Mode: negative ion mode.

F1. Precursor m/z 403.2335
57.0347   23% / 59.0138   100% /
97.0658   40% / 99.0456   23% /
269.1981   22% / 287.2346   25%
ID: Composition C20H35O8-; not identified further. Retention 3.9 min. Energy setting: 30.

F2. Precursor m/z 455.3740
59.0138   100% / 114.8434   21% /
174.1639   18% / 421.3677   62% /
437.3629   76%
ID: Composition C27H51O5-; not identified further. Retention 3.9 min. Energy setting: 30.

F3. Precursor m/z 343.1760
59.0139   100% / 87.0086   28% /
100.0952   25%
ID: Composition C17H27O7-; not identified further. Retention 3.9 min. Energy setting: 30.

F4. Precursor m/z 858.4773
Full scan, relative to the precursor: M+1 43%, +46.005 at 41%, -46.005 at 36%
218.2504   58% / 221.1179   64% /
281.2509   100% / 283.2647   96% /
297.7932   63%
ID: Unknown. Retention 3.9 min. Energy setting: 30.

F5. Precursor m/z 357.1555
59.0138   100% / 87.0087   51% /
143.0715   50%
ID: Composition C17H25O8-; not identified further. Retention 3.9 min. Energy setting: 30.

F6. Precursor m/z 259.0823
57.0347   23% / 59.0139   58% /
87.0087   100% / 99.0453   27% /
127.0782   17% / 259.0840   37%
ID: Composition C11H15O7-; not identified further. Retention 3.9 min. Energy setting: 30.

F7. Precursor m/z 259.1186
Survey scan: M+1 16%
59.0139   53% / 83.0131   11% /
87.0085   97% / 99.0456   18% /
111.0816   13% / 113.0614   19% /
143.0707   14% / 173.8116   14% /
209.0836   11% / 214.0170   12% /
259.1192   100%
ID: Composition C12H19O6-; not identified further. Retention 3.9 min. Energy setting: 30.

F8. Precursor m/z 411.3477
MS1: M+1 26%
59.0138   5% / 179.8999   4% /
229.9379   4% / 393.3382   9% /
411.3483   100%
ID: Composition C25H47O4-; not identified further. Likely class: Fatty Acyls. Retention 3.9 min. Energy setting: 30.

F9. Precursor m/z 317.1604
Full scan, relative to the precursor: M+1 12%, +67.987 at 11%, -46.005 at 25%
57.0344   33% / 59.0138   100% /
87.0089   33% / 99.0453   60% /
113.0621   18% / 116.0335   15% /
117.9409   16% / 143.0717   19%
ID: Composition C15H25O7-; not identified further. Retention 3.9 min. Energy setting: 30.

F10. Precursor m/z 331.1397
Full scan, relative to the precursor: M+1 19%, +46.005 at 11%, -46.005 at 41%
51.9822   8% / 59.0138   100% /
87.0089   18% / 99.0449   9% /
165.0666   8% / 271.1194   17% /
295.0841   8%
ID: Composition C15H23O8-; not identified further. Retention 3.9 min. Energy setting: 30.

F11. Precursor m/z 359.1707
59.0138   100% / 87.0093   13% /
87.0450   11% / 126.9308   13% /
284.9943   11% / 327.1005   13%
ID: Composition C17H27O8-; not identified further. Retention 3.9 min. Energy setting: 30.

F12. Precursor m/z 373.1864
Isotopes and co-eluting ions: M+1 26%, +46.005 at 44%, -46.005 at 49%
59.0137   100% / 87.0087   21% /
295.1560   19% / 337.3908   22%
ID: Composition C18H29O8-; not identified further. Retention 3.9 min. Energy setting: 30.

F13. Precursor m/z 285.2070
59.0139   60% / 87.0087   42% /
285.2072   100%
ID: Composition C16H29O4-; not identified further. Retention 3.9 min. Energy setting: 30.

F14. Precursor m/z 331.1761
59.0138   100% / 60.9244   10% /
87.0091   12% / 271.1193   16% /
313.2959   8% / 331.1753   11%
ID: Composition C16H27O7-; not identified further. Retention 4.0 min. Energy setting: 30.

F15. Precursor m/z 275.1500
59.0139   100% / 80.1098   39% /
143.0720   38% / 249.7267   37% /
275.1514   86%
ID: Composition C13H23O6-; not identified further. Retention 4.0 min. Energy setting: 30.

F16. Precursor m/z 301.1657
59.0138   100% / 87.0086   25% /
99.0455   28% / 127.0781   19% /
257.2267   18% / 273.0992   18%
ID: Composition C15H25O6-; not identified further. Retention 4.0 min. Energy setting: 30.

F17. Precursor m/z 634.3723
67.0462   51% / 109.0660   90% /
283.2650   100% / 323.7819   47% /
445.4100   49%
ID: No confident match or formula. Retention 4.0 min. Energy setting: 30.

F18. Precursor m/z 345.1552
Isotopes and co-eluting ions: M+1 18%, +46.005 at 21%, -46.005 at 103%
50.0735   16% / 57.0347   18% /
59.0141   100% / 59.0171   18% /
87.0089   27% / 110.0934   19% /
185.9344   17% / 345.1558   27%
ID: Composition C16H25O8-; not identified further. Retention 4.0 min. Energy setting: 30.

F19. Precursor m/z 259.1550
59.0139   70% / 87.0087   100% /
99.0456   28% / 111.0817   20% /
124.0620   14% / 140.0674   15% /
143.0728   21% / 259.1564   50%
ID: Composition C13H23O5-; not identified further. Retention 4.0 min. Energy setting: 30.

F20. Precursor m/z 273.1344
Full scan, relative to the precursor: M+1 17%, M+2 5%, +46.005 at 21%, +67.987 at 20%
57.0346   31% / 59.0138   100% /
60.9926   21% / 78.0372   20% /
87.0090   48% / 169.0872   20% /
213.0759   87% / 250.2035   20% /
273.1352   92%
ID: Composition C13H21O6-; not identified further. Retention 4.0 min. Energy setting: 30.

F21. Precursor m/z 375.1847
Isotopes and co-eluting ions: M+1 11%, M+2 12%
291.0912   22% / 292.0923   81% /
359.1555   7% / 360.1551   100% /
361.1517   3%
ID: No annotation. Retention 4.0 min. Energy setting: 30.

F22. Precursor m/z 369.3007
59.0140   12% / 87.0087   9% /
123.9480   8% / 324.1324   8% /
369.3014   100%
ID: Composition C22H41O4-; not identified further. Retention 4.0 min. Energy setting: 30.

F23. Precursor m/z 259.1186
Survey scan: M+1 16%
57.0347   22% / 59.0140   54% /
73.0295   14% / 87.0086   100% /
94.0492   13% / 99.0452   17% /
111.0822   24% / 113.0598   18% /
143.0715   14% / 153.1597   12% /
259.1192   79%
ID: Composition C12H19O6-; not identified further. Retention 4.0 min. Energy setting: 30.

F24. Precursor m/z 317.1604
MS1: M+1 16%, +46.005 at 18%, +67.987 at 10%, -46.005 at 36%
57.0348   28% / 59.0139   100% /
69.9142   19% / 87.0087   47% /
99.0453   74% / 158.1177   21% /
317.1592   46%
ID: Composition C15H25O7-; not identified further. Retention 4.0 min. Energy setting: 30.

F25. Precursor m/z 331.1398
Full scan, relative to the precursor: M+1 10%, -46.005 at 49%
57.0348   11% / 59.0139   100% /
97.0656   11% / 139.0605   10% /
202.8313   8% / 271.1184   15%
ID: Composition C15H23O8-; not identified further. Retention 4.0 min. Energy setting: 30.

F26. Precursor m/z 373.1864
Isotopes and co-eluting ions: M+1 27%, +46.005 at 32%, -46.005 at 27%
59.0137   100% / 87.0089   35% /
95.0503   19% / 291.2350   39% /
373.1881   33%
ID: Composition C18H29O8-; not identified further. Retention 4.0 min. Energy setting: 30.

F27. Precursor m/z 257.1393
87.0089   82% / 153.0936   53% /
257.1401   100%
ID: Composition C13H21O5-; not identified further. Retention 4.0 min. Energy setting: 30.

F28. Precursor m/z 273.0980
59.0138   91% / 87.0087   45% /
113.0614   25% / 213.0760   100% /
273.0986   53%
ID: Composition C12H17O7-; not identified further. Retention 4.0 min. Energy setting: 30.

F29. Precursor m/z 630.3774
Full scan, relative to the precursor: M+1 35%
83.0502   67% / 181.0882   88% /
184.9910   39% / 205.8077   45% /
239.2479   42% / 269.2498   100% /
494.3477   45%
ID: Not annotated. Retention 4.0 min. Energy setting: 30.

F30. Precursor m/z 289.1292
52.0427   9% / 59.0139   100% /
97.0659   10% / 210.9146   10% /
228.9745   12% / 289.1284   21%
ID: Composition C13H21O7-; not identified further. Retention 4.0 min. Energy setting: 30.

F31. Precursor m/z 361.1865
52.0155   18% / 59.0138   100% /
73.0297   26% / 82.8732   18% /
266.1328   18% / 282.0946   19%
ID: Composition C17H29O8-; not identified further. Retention 4.1 min. Energy setting: 30.

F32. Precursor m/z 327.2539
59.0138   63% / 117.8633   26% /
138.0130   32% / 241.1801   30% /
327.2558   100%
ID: Composition C19H35O4-; not identified further. Retention 4.1 min. Energy setting: 30.

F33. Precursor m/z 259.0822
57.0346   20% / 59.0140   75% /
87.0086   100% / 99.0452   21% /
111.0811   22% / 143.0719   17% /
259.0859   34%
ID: Composition C11H15O7-; not identified further. Retention 4.1 min. Energy setting: 30.

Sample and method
Acquired on: Thermo Orbitrap ID-X Tribrid
Preparation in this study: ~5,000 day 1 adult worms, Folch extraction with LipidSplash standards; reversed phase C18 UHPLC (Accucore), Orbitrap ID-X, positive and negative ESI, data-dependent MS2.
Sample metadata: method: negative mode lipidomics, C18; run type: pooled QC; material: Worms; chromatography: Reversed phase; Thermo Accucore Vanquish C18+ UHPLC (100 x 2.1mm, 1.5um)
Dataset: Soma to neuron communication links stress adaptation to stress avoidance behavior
